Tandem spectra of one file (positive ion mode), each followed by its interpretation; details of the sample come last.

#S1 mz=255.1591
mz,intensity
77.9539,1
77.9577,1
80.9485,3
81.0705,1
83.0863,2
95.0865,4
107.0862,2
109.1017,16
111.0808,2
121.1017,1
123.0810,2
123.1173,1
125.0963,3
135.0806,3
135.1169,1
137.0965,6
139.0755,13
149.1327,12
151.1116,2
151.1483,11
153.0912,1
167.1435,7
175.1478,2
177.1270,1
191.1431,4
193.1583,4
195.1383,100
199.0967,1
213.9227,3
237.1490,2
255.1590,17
The ion is C14H23O4+. RT 437 s.
Assigned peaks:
255.1590: precursor
195.1383: C12H19O2+
191.1431: C13H19O+
167.1435: C11H19O+
151.1483: C11H19+
149.1327: C11H17+
139.0755: C8H11O2+
137.0965: C9H13O+
109.1017: C8H13+
95.0865: C7H11+

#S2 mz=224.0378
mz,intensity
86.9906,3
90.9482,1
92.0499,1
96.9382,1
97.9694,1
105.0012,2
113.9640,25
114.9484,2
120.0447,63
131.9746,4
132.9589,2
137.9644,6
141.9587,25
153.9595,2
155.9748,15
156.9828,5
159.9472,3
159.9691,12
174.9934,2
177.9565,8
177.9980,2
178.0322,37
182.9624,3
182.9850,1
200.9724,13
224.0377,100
[M+H]+ of C10H9NO3S: Dihydroaeruginoic acid, O=C(O)C1CSC(c2ccccc2O)=N1. Class: Carboxylic acids and derivatives. RT 394 s.
Candidates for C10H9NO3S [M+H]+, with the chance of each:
Dihydroaeruginoic acid, O=C(O)C1CSC(c2ccccc2O)=N1, p=90%
none of these, p=10%
Assigned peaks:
224.0377: precursor
178.0322: C9H8NOS+
141.9587: C4NO3S+
131.9746: C3H2NO3S+
120.0447: C7H6NO+
113.9640: C3NO2S+
86.9906: C3H3OS+

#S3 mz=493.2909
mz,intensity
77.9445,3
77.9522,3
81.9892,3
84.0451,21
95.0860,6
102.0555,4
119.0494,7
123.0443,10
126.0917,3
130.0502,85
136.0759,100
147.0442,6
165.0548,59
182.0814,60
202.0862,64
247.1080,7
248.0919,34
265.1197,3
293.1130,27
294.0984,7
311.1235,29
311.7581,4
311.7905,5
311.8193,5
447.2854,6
Likely formula C26H40N2O7 ([M+H]+, ion C26H41N2O7+). Class: Carboxylic acids and derivatives. RT 451 s.
Candidates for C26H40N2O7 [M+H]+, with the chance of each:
CCCCCCCCCCCC(=O)NC(CCC(=O)NC(Cc1ccc(O)cc1)C(=O)O)C(=O)O (in silico), p=22%
none of these, p=78%
Assigned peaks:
447.2854: C25H39N2O5+
311.1235: C14H19N2O6+
294.0984: C14H16NO6+
293.1130: C14H17N2O5+
248.0919: C13H14NO4+
247.1080: C13H15N2O3+
202.0862: C12H12NO2+
182.0814: C9H12NO3+
165.0548: C9H9O3+
147.0442: C9H7O2+
136.0759: C8H10NO+
130.0502: C5H8NO3+
123.0443: C7H7O2+
119.0494: C8H7O+
95.0860: C7H11+
84.0451: C4H6NO+

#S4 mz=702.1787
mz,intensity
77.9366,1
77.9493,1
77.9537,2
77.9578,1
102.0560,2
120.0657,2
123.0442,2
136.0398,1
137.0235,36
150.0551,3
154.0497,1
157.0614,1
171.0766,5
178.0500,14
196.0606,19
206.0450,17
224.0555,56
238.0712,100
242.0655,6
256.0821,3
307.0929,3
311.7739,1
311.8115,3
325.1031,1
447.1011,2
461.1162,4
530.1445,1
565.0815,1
Likely formula C31H31N3O16 ([M+H]+, ion C31H32N3O16+). Class: Benzene and substituted derivatives. RT 384 s.
Candidates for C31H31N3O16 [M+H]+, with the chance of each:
COC(=O)C(COC(=O)C(COC(=O)C(CO)NC(=O)c1cccc(O)c1O)NC(=O)c1cccc(O)c1O)NC(=O)c1cccc(O)c1O (in silico), p=22%
none of these, p=78%
Assigned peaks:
242.0655: C10H12NO6+
238.0712: C11H12NO5+
224.0555: C10H10NO5+
206.0450: C10H8NO4+
196.0606: C9H10NO4+
178.0500: C9H8NO3+
171.0766: C7H11N2O3+
137.0235: C7H5O3+

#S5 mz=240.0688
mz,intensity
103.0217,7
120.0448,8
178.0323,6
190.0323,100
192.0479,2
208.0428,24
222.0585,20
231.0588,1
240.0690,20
Likely formula C11H13NO3S ([M+H]+, ion C11H14NO3S+). RT 408 s.
Candidates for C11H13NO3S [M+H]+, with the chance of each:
COC(O)C1CSC(c2ccccc2O)=N1 (in silico), p=9%
COCC1(O)CSC(c2ccccc2O)=N1 (in silico), p=4%
COC1(CO)CSC(c2ccccc2O)=N1 (in silico), p=3%
COC1SC(c2ccccc2O)=NC1CO (in silico), p=3%
none of these, p=81%
Assigned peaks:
240.0690: precursor
222.0585: C11H12NO2S+
208.0428: C10H10NO2S+
190.0323: C10H8NOS+
178.0323: C9H8NOS+
120.0448: C7H6NO+
103.0217: C4H7OS+

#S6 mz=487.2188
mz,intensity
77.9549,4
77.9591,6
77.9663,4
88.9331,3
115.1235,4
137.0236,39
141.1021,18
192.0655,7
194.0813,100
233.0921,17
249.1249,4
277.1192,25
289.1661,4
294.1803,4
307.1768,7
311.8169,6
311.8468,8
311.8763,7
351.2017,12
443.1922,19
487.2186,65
Likely formula C24H30N4O7 ([M+H]+, ion C24H31N4O7+). Class: Benzene and substituted derivatives. RT 410 s.
Candidates, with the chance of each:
CC1OC(c2cccc(O)c2O)=NC1C(=O)NCCCNCCCNC(=O)c1cccc(O)c1O as [M+H]+ (in silico), p=19%
CC(O)C(NC(=O)c1cccc(O)c1O)C(=O)NCCCNCCCNC(=O)c1cccc(O)c1O as [M+H-H2O]+, p=6%
none of these, p=75%
Assigned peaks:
487.2186: precursor
443.1922: C22H27N4O6+
351.2017: C17H27N4O4+
277.1192: C14H17N2O4+
249.1249: C13H17N2O3+
233.0921: C12H13N2O3+
194.0813: C10H12NO3+
192.0655: C10H10NO3+
141.1021: C7H13N2O+
137.0236: C7H5O3+

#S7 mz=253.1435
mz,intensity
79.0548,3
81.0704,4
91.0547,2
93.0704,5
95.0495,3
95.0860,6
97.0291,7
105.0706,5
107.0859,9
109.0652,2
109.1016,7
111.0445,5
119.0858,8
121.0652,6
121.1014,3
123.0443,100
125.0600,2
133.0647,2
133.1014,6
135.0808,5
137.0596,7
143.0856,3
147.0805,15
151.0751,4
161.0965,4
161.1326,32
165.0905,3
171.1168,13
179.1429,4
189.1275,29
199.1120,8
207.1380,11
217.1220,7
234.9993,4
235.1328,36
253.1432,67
Likely formula C14H20O4 ([M+H]+, ion C14H21O4+). RT 390 s.
Assigned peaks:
253.1432: precursor
235.1328: C14H19O3+
217.1220: C14H17O2+
207.1380: C13H19O2+
199.1120: C14H15O+
189.1275: C13H17O+
171.1168: C13H15+
161.1326: C12H17+
161.0965: C11H13O+
147.0805: C10H11O+
137.0596: C8H9O2+
135.0808: C9H11O+
133.1014: C10H13+
123.0443: C7H7O2+
121.0652: C8H9O+
119.0858: C9H11+
111.0445: C6H7O2+
109.1016: C8H13+
107.0859: C8H11+
105.0706: C8H9+
97.0291: C5H5O2+
95.0860: C7H11+
93.0704: C7H9+

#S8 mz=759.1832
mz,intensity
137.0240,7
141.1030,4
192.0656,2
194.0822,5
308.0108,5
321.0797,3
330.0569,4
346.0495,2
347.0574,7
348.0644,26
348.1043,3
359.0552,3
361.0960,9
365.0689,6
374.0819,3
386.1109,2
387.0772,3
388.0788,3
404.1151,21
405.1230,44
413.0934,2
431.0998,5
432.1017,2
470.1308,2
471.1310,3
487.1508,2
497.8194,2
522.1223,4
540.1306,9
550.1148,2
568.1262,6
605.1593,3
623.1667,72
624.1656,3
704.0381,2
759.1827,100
No confident match or formula. RT 448 s.

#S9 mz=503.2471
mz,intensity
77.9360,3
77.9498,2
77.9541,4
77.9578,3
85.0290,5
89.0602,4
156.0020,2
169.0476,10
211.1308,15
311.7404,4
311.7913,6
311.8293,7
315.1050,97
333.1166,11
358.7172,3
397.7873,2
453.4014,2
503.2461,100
Likely formula C22H40O11 ([M+Na]+, ion C22H40NaO11+). Class: Fatty Acyls. RT 383 s.
Candidates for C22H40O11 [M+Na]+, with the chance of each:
CCCCCCCC(CC(=O)O)OC1OC(C)C(O)C(OC2OC(C)C(O)C(O)C2O)C1O, p=13%
CCCCCCCC(CC(=O)O)OC1OC(C)C(O)C(O)C1OC1OC(C)C(O)C(O)C1O, p=12%
none of these, p=75%
Assigned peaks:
503.2461: precursor
333.1166: C12H22NaO9+
315.1050: C12H20NaO8+
211.1308: C10H20NaO3+
169.0476: C6H10NaO4+
85.0290: C4H5O2+

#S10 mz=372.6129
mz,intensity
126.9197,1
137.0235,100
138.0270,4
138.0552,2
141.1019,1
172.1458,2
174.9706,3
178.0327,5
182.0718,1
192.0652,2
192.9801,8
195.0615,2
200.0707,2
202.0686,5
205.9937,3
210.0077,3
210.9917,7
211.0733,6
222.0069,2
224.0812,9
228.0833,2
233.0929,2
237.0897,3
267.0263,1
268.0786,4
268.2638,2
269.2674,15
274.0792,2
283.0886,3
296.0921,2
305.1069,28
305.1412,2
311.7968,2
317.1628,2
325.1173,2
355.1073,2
No annotation. RT 442 s.

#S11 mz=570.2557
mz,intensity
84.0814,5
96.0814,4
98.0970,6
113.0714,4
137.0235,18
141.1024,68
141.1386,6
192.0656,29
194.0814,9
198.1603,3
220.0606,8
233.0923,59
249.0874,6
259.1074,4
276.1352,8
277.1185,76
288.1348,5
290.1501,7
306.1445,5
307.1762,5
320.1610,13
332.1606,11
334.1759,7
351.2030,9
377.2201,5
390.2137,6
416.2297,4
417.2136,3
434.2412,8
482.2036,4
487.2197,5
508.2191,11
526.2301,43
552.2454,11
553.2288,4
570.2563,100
The ion is C28H36N5O8+. RT 440 s.
Assigned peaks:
570.2563: precursor
553.2288: C28H33N4O8+
552.2454: C28H34N5O7+
526.2301: C26H32N5O7+
508.2191: C26H30N5O6+
487.2197: C24H31N4O7+
482.2036: C24H28N5O6+
434.2412: C21H32N5O5+
417.2136: C21H29N4O5+
334.1759: C17H24N3O4+
332.1606: C17H22N3O4+
320.1610: C16H22N3O4+
306.1445: C15H20N3O4+
290.1501: C15H20N3O3+
288.1348: C15H18N3O3+
277.1185: C14H17N2O4+
276.1352: C14H18N3O3+
259.1074: C14H15N2O3+
249.0874: C12H13N2O4+
233.0923: C12H13N2O3+
220.0606: C11H10NO4+
198.1603: C10H20N3O+
194.0814: C10H12NO3+
192.0656: C10H10NO3+
141.1386: C8H17N2+
141.1024: C7H13N2O+
137.0235: C7H5O3+
113.0714: C5H9N2O+
98.0970: C6H12N+
96.0814: C6H10N+
84.0814: C5H10N+

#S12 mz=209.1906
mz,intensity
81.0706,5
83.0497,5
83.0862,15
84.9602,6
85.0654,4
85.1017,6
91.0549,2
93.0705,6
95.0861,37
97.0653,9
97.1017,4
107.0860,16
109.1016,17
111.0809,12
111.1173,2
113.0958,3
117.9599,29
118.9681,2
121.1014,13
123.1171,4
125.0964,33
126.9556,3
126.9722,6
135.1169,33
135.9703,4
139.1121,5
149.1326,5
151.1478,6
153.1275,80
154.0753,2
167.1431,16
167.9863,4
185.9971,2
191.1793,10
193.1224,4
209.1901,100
The ion is C14H25O+. RT 452 s.
Candidates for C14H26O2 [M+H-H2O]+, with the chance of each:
2,4,7,9-Tetramethyl-5-decyne-4,7-diol, CC(C)CC(C)(O)C#CC(C)(O)CC(C)C, p=30%
none of these, p=70%
Assigned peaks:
209.1901: precursor
191.1793: C14H23+
167.1431: C11H19O+
153.1275: C10H17O+
151.1478: C11H19+
149.1326: C11H17+
139.1121: C9H15O+
135.1169: C10H15+
125.0964: C8H13O+
123.1171: C9H15+
121.1014: C9H13+
111.0809: C7H11O+
109.1016: C8H13+
107.0860: C8H11+
97.1017: C7H13+
97.0653: C6H9O+
95.0861: C7H11+
93.0705: C7H9+
85.1017: C6H13+
85.0654: C5H9O+
83.0862: C6H11+
83.0497: C5H7O+
81.0706: C6H9+

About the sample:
Mass spectrometer: Q Exactive
Sample metadata: ph: 2; material: siderophore standard mixture; run type: standard; dose: 100 uM iron
Title: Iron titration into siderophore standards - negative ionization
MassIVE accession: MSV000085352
